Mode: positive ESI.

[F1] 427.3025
+ 0-5% | 335.2552 [C19H36NaO3+ (C3H8O3 lost)]
+++ 30-100% | 427.3029 [precursor] / 115.0366 [C3H8NaO3+]
Assignment: Likely formula C22H44O6 ([M+Na]+, ion C22H44NaO6+). Retention time: 6.3 min.

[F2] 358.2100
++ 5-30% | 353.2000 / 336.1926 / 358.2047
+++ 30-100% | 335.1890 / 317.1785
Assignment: Not annotated. Retention time: 6.3 min.

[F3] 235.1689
+ 0-5% | 81.0700 [C6H9+] / 133.1012 [C10H13+]
++ 5-30% | 179.1066 [C11H15O2+ (C4H8 lost)] / 57.0704 [C4H9+] / 121.1013 [C9H13+] / 93.0700 [C7H9+] / 95.0854 [C7H11+] / 161.1325 [C12H17+ (C3H6O2 lost)] / 119.0854 [C9H11+]
+++ 30-100% | 235.1692 [precursor]
Assignment: Composition C15H23O2+; not identified further. Retention time: 6.3 min.

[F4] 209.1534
++ 5-30% | 173.1326 [C13H17+ (2 H2O lost)] / 149.1326 [C11H17+ (C2H4O2 lost)] / 107.0855 [C8H11+] / 93.0699 [C7H9+] / 209.1537 [precursor] / 109.1012 [C8H13+] / 84.9598
+++ 30-100% | 81.0701 [C6H9+] / 95.0855 [C7H11+] / 67.0546 [C5H7+]
Assignment: Composition C13H21O2+; not identified further. Retention time: 6.4 min.

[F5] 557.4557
++ 5-30% | 67.0546 [C5H7+] / 161.1326 [C12H17+] / 69.0703 [C5H9+] / 175.1480 [C13H19+] / 109.1014 [C8H13+] / 105.0700 [C8H9+]
+++ 30-100% | 557.4570 [precursor] / 81.0700 [C6H9+] / 95.0856 [C7H11+] / 119.0856 [C9H11+]
Assignment: Composition C36H61O4+; not identified further. Likely class: Fatty Acyls. Retention time: 6.4 min.

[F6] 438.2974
+ 0-5% | 155.0104 [C3H8O5P+] / 364.2613 [C18H39NO4P+ (C3H6O2 lost)] / 69.0702 / 285.2979
++ 5-30% | 420.2876 [C21H43NO5P+ (H2O lost)] / 438.2982 [precursor] / 84.0809 [C5H10N+] / 267.2871
+++ 30-100% | 266.2841 [C18H36N+] / 284.2945 [C18H38NO+]
Assignment: LPE O-16:1, C21H44NO6P, [M+H]+ (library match). Retention time: 6.4 min.

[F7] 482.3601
+ 0-5% | 60.0812 [C3H10N+]
++ 5-30% | 184.0733 [C5H15NO4P+] / 86.0965 [C5H12N+] / 482.3602 [precursor] / 124.9998 [C2H6O4P+]
+++ 30-100% | 104.1069 [C5H14NO+]
Assignment: C24H52NO6P, seen as [M+H]+: LPC O-16:0. (ether lysophosphatidylcholine). Retention time: 6.4 min.

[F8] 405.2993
++ 5-30% | 337.2522 [C24H33O+ (CH8O3 lost)] / 373.2729 [C24H37O3+ (CH4O lost)] / 369.2786 [C25H37O2+ (2 H2O lost)] / 199.1478 [C15H19+] / 149.1325 [C11H17+] / 215.1798 [C16H23+] / 310.2593
+++ 30-100% | 309.2573 [C23H33+ (C2H8O4 lost)] / 355.2631 [C24H35O2+ (CH6O2 lost)] / 145.1012 [C11H13+]
Assignment: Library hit: methyl (3alpha)-3-hydroxy-12-oxocholan-24-oate; C25H40O4; [M+H]+; COC(=O)CCC(C)C1CCC2C3CCC4CC(O)CCC4(C)C3CC(=O)C12C. Retention time: 6.4 min.

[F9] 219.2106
++ 5-30% | 163.1483 [C12H19+ (C4H8 lost)]
+++ 30-100% | 219.2107 [precursor] / 121.1012 [C9H13+ (C7H14 lost)] / 135.1169 [C10H15+ (C6H12 lost)] / 107.0855 [C8H11+] / 149.1325 [C11H17+ (C5H10 lost)] / 93.0700 [C7H9+] / 95.0856 [C7H11+] / 81.0700 [C6H9+] / 201.1639
Assignment: Composition C16H27+; not identified further. Retention time: 6.4 min.

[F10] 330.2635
++ 5-30% | 312.2531 [C18H34NO3+ (H2O lost)] / 81.0700 [C6H9+] / 83.0857 [C6H11+] / 69.0702 [C5H9+] / 97.1012 [C7H13+] / 121.1012 [C9H13+] / 95.0855 [C7H11+] / 135.1169 [C10H15+] / 109.1013 [C8H13+]
+++ 30-100% | 76.0395 [C2H6NO2+]
Assignment: Level 2: 3-hydroxyhexadecanoyl glycine | C18H35NO4 | [M+H]+ | CCCCCCCCCCCCCC(O)CC(=O)NCC(=O)O The spectrum does not place double bonds or branches. (Organic acids and derivatives > Carboxylic acids and derivatives). Retention time: 6.4 min.

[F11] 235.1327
+++ 30-100% | 235.1325 [precursor] / 123.0439 [C7H7O2+] / 189.0435 / 161.0596 [C10H9O2+ (C4H10O lost)] / 95.0855 [C7H11+] / 81.0700 [C6H9+] / 171.0330 / 149.0600 [C9H9O2+ (C5H10O lost)] / 161.1325 [C12H17+ (C2H2O3 lost)] / 217.1956
Assignment: Composition C14H19O3+; not identified further. Retention time: 6.5 min.

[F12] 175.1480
++ 5-30% | 105.0699 [C8H9+ (C5H10 lost)] / 147.1169 [C11H15+ (C2H4 lost)] / 81.0700 [C6H9+ (C7H10 lost)] / 91.0542 [C7H7+ (C6H12 lost)] / 93.0699 [C7H9+ (C6H10 lost)] / 95.0854 [C7H11+ (C6H8 lost)] / 107.0853 [C8H11+ (C5H8 lost)]
+++ 30-100% | 175.1481 [precursor] / 133.1011 [C10H13+ (C3H6 lost)] / 119.0855 [C9H11+ (C4H8 lost)]
Assignment: Composition C13H19+; not identified further. Retention time: 6.5 min.

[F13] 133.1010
+ 0-5% | 106.0729 / 117.9592 / 67.0545
++ 5-30% | 89.0020 / 98.0072 / 92.0574 / 131.0853
+++ 30-100% | 105.0699 [C8H9+ (C2H4 lost)] / 133.1012 [precursor] / 91.0542 [C7H7+ (C3H6 lost)]
Assignment: Composition C10H13+; not identified further. Retention time: 6.5 min.

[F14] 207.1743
+++ 30-100% | 207.1743 [precursor] / 189.1637 [C14H21+ (H2O lost)] / 115.9641 / 84.9598 / 95.0855 [C7H11+] / 109.1012 [C8H13+ (C6H10O lost)] / 133.1013 [C10H13+ (C4H10O lost)] / 107.0856 [C8H11+] / 81.0700 [C6H9+] / 147.1168 [C11H15+ (C3H8O lost)]
Assignment: Composition C14H23O+; not identified further. Retention time: 6.5 min.

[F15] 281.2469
+++ 30-100% | 81.0700 [C6H9+] / 69.0702 [C5H9+] / 83.0857 [C6H11+] / 95.0855 [C7H11+] / 97.1011 [C7H13+] / 67.0546 [C5H7+] / 121.1011 [C9H13+] / 109.1011 [C8H13+] / 135.1168 [C10H15+] / 281.2473 [precursor]
Assignment: Composition C18H33O2+; not identified further. Likely class: Fatty Acyls. Retention time: 6.5 min.

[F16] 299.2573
+++ 30-100% | 69.0701 [C5H9+] / 97.1012 [C7H13+] / 95.0855 [C7H11+] / 81.0701 [C6H9+] / 83.0857 [C6H11+] / 111.1168 [C8H15+] / 121.1014 [C9H13+] / 109.1014 [C8H13+] / 67.0545 [C5H7+] / 263.2377 [C18H31O+ (2 H2O lost)]
Assignment: Composition C18H35O3+; not identified further. Retention time: 6.5 min.

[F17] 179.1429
++ 5-30% | 161.1324 [C12H17+ (H2O lost)]
+++ 30-100% | 179.1429 [precursor] / 81.0700 [C6H9+ (C6H10O lost)] / 95.0855 [C7H11+ (C5H8O lost)] / 67.0545 [C5H7+] / 79.0544 [C6H7+] / 91.0542 [C7H7+ (C5H12O lost)] / 119.0855 [C9H11+ (C3H8O lost)] / 93.0699 [C7H9+ (C5H10O lost)] / 97.0648 [C6H9O+ (C6H10 lost)]
Assignment: Composition C12H19O+; not identified further. May be an in-source fragment. Retention time: 6.5 min.

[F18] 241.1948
++ 5-30% | 185.1325 [C14H17+ (C4H8 lost)] / 173.1324 [C13H17+ (C5H8 lost)] / 199.1480 [C15H19+ (C3H6 lost)] / 171.1170 [C13H15+ (C5H10 lost)] / 157.1012 [C12H13+ (C6H12 lost)] / 143.0856 [C11H11+ (C7H14 lost)] / 129.0699 [C10H9+] / 131.0854 [C10H11+] / 117.0697 [C9H9+]
+++ 30-100% | 241.1950 [precursor]
Assignment: Composition C18H25+; not identified further. Retention time: 6.5 min.

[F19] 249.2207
++ 5-30% | 81.0701 [C6H9+] / 95.0855 [C7H11+] / 135.1166 [C10H15+] / 99.0805 [C6H11O+]
+++ 30-100% | 249.2211 [precursor] / 109.1012 [C8H13+] / 67.0546 [C5H7+] / 71.0858 [C5H11+] / 69.0703 [C5H9+] / 194.1064
Assignment: Composition C17H29O+; not identified further. Retention time: 6.5 min.

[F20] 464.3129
++ 5-30% | 464.3135 [precursor] / 446.3026 [C23H45NO5P+ (H2O lost)] / 293.3026 / 84.0808 [C5H10N+] / 81.0700 [C6H9+] / 95.0855 [C7H11+] / 390.2758 [C20H41NO4P+ (C3H6O2 lost)] / 311.3135
+++ 30-100% | 292.2994 [C20H38N+] / 310.3099 [C20H40NO+]
Assignment: Likely formula C23H46NO6P ([M+H]+, ion C23H47NO6P+). Likely class: Glycerophospholipids. Retention time: 6.5 min.
Ranked candidates for C23H46NO6P [M+H]+: CCCCCC=CCC=CCCCCCCCCNCCOP(=O)(O)OCC(O)CO (in silico) (0.13); not listed (0.87)

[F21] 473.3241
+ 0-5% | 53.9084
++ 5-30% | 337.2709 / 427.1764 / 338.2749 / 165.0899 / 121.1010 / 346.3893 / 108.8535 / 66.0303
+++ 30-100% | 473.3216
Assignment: Not annotated. Retention time: 6.5 min.

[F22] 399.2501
++ 5-30% | 299.1611 [C12H28O6P+ (piece *OP(=O)(OCCOCCCC)OCCOCCCC)] / 98.9842 [H4O4P+] / 143.0106 [C2H8O5P+] / 85.0283 [C4H5O2+] / 81.0700 [C6H9+]
+++ 30-100% | 57.0704 [C4H9+ (piece *CCCC)] / 199.0730 [C6H16O5P+] / 101.0961 [C6H13O+ (piece *CCOCCCC)] / 55.0547 [C4H7+] / 83.0857 [C6H11+]
Assignment: [M+H]+ of C18H39O7P: Tri(butoxyethyl)phosphate, CCCCOCCOP(=O)(OCCOCCCC)OCCOCCCC. Likely class: Organic phosphoric acids and derivatives. Retention time: 6.6 min.
Ranked candidates for C18H39O7P [M+H]+: Tri(butoxyethyl)phosphate, CCCCOCCOP(=O)(OCCOCCCC)OCCOCCCC (0.95); not listed (0.05)

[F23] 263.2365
++ 5-30% | 133.1012 [C10H13+] / 123.1167 [C9H15+] / 121.1011 [C9H13+] / 147.1167 [C11H15+]
+++ 30-100% | 263.2367 [precursor] / 95.0855 [C7H11+] / 81.0700 [C6H9+] / 245.2262 [C18H29+ (H2O lost)] / 109.1012 [C8H13+] / 67.0545 [C5H7+]
Assignment: Composition C18H31O+; not identified further. Retention time: 6.6 min.

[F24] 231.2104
++ 5-30% | 161.1325 [C12H17+ (C5H10 lost)] / 147.1168 [C11H15+ (C6H12 lost)] / 133.1011 [C10H13+ (C7H14 lost)] / 93.0699 [C7H9+] / 95.0855 [C7H11+] / 81.0700 [C6H9+] / 149.1325 [C11H17+ (C6H10 lost)] / 91.0542 [C7H7+] / 119.0855 [C9H11+]
+++ 30-100% | 231.2107 [precursor]
Assignment: Composition C17H27+; not identified further. Retention time: 6.6 min.

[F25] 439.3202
++ 5-30% | 205.1225 [C13H17O2+] / 109.1012 [C8H13+] / 95.0855 [C7H11+] / 107.0853 [C8H11+] / 81.0700 [C6H9+] / 135.1168 [C10H15+] / 133.1014 [C10H13+] / 266.2836 / 121.1007 [C9H13+]
+++ 30-100% | 165.0910 [C10H13O2+]
Assignment: Composition C29H43O3+; not identified further. Likely class: Prenol lipids. Retention time: 6.6 min.

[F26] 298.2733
+++ 30-100% | 81.0701 [C6H9+] / 71.0858 [C5H11+] / 57.0703 [C4H9+] / 141.1273 [C9H17O+] / 83.0857 [C6H11+] / 95.0856 [C7H11+] / 97.1012 [C7H13+] / 123.1167 [C9H15+] / 69.0702 [C5H9+] / 67.0546 [C5H7+]
Assignment: Composition C18H36NO2+; not identified further. Likely class: Fatty Acyls. Retention time: 6.6 min.

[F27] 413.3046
++ 5-30% | 135.1166 [C10H15+] / 95.0854 [C7H11+] / 109.1010 [C8H13+] / 81.0700 [C6H9+] / 413.3020 [precursor] / 149.1324 [C11H17+]
+++ 30-100% | 177.0910 [C11H13O2+] / 137.0596 [C8H9O2+] / 191.1063 [C12H15O2+] / 163.0751 [C10H11O2+]
Assignment: Composition C27H41O3+; not identified further. Retention time: 6.6 min.
Ranked candidates for C27H40O3 [M+H]+: CC(=CCCC1(C)CCc2cc(O)cc(C)c2O1)CCC=C(C)CCC(=O)C(C)C (0.18); CC(=CCCC1(C)CCc2cc(O)cc(C)c2O1)CCCC(C)C(=O)C=CC(C)C (0.09); CC(C)=CC(O)CC(C)=CCCC(C)=CCCC1(C)CCc2cc(O)cc(C)c2O1 (0.06); CC(=CCCC1(C)CCc2cc(O)cc(C)c2O1)CCC=C(C)CCC1OC1(C)C (0.05); CC(=CCCC(C)=CCCC(C)=CCCC1(C)CCc2cc(O)cc(C)c2O1)CO (0.03); not listed (0.59)

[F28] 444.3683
+ 0-5% | 81.0700 [C6H9+] / 144.1015 [C7H14NO2+]
++ 5-30% | 149.0963 [C10H13O+] / 165.0910 [C10H13O2+] / 109.1013 [C8H13+] / 145.0494 [C6H9O4+] / 60.0813 [C3H10N+] / 150.0997
+++ 30-100% | 85.0285 [C4H5O2+] / 444.3692 [precursor]
Assignment: Level 3: CAR 18:0;O | C25H49NO5 | [M+H]+. Retention time: 6.6 min.

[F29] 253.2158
++ 5-30% | 97.1011 [C7H13+] / 235.2053 [C16H27O+ (H2O lost)]
+++ 30-100% | 95.0855 [C7H11+] / 109.1012 [C8H13+] / 81.0700 [C6H9+] / 83.0857 [C6H11+] / 69.0703 [C5H9+] / 67.0545 [C5H7+] / 217.1948 [C16H25+ (2 H2O lost)] / 123.1169 [C9H15+]
Assignment: Composition C16H29O2+; not identified further. Retention time: 6.6 min.

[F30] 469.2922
+ 0-5% | 57.0704 [C4H9+] / 71.0858
++ 5-30% | 173.0210 [C3H10O6P+] / 229.0473 [C6H14O7P+] / 83.0857 [C6H11+] / 97.1013 [C7H13+] / 69.0702 [C5H9+] / 57.0340 [C3H5O+]
+++ 30-100% | 155.0104 [C3H8O5P+] / 98.9842 [H4O4P+]
Assignment: Lipid LPG O-16:1 (C22H45O8P, [M+H]+); chains and positions are not fixed. Retention time: 6.7 min.

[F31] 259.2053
++ 5-30% | 241.1949 [C18H25+ (H2O lost)] / 105.0701 [C8H9+] / 161.1327 [C12H17+ (C6H10O lost)] / 95.0856 [C7H11+] / 159.1169 [C12H15+] / 171.1167 [C13H15+ (C5H12O lost)] / 81.0701 [C6H9+] / 91.0544 [C7H7+] / 131.0855 [C10H11+]
+++ 30-100% | 259.2055 [precursor]
Assignment: Composition C18H27O+; not identified further. Likely class: Fatty Acyls. Retention time: 6.7 min.

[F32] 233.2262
++ 5-30% | 107.0857 [C8H11+]
+++ 30-100% | 233.2262 [precursor] / 81.0701 [C6H9+] / 121.1009 [C9H13+] / 95.0855 [C7H11+] / 67.0545 [C5H7+] / 135.1170 [C10H15+ (C7H14 lost)] / 149.1324 [C11H17+ (C6H12 lost)] / 93.0699 [C7H9+] / 163.1478 [C12H19+ (C5H10 lost)]
Assignment: Composition C17H29+; not identified further. Retention time: 6.7 min.

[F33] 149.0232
+ 0-5% | 65.0389 [C5H5+ (C3O3 lost)] / 121.1010 / 107.0855 / 93.0335 [C6H5O+ (C2O2 lost)] / 81.0700 / 79.0544 / 98.0362
++ 5-30% | 121.0284 [C7H5O2+ (CO lost)] / 93.0699
+++ 30-100% | 149.0233 [precursor]
Assignment: Composition C8H5O3+; not identified further. May be an in-source fragment. Retention time: 6.7 min.

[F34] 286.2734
+ 0-5% | 71.0858 [C5H11+] / 81.0699 [C6H9+] / 268.2639 [C17H34NO+ (H2O lost)] / 69.0701 [C5H9+] / 109.1012 [C8H13+]
++ 5-30% | 286.2737 [precursor] / 269.2475 [C17H33O2+ (NH3 lost)] / 57.0704 [C4H9+] / 95.0855 [C7H11+]
+++ 30-100% | 62.0604 [C2H8NO+]
Assignment: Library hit: Pentadecanoyl Ethanolamide; C17H35NO2; [M+H]+; CCCCCCCCCCCCCCC(=O)NCCO. Lipid shorthand: NAE 15:0. Chain isomers are possible. Retention time: 6.8 min.

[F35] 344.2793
++ 5-30% | 326.2688 [C19H36NO3+ (H2O lost)] / 121.1012 [C9H13+] / 97.1012 [C7H13+] / 95.0855 [C7H11+] / 81.0700 [C6H9+] / 69.0702 [C5H9+] / 135.1168 [C10H15+] / 83.0856 [C6H11+] / 233.2266 [C17H29+]
+++ 30-100% | 76.0395 [C2H6NO2+]
Assignment: Composition C19H38NO4+; not identified further. Retention time: 6.8 min.

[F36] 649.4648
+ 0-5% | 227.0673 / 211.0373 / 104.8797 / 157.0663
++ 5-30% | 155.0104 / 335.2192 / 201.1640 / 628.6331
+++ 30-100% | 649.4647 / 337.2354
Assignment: Unassigned. Retention time: 6.8 min.

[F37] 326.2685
++ 5-30% | 326.2686 [precursor] / 265.2717 / 95.0855 [C7H11+] / 121.1012 [C9H13+] / 81.0700 [C6H9+] / 135.1168 [C10H15+] / 69.0702 [C5H9+] / 97.1012 [C7H13+] / 83.0857 [C6H11+]
+++ 30-100% | 76.0395 [C2H6NO2+]
Assignment: Composition C19H36NO3+; not identified further. Retention time: 6.8 min.

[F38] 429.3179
+ 0-5% | 149.0962 [C10H13O+] / 191.1067 / 151.0755 [C9H11O2+] / 205.1221 / 337.2729 / 177.0911
+++ 30-100% | 429.3185 [precursor] / 115.0366 [C3H8NaO3+]
Assignment: Likely formula C22H46O6 ([M+Na]+, ion C22H46NaO6+). Retention time: 6.8 min.

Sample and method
Source: Homo sapiens
MS platform: Q Exactive
Preparation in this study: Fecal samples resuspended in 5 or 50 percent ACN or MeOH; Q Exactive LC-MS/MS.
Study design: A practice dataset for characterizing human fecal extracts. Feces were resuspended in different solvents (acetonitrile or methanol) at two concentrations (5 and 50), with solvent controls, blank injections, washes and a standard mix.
Extract: 50% methanol
Material: feces
Data set: Fecal characterization test dataset
Accession: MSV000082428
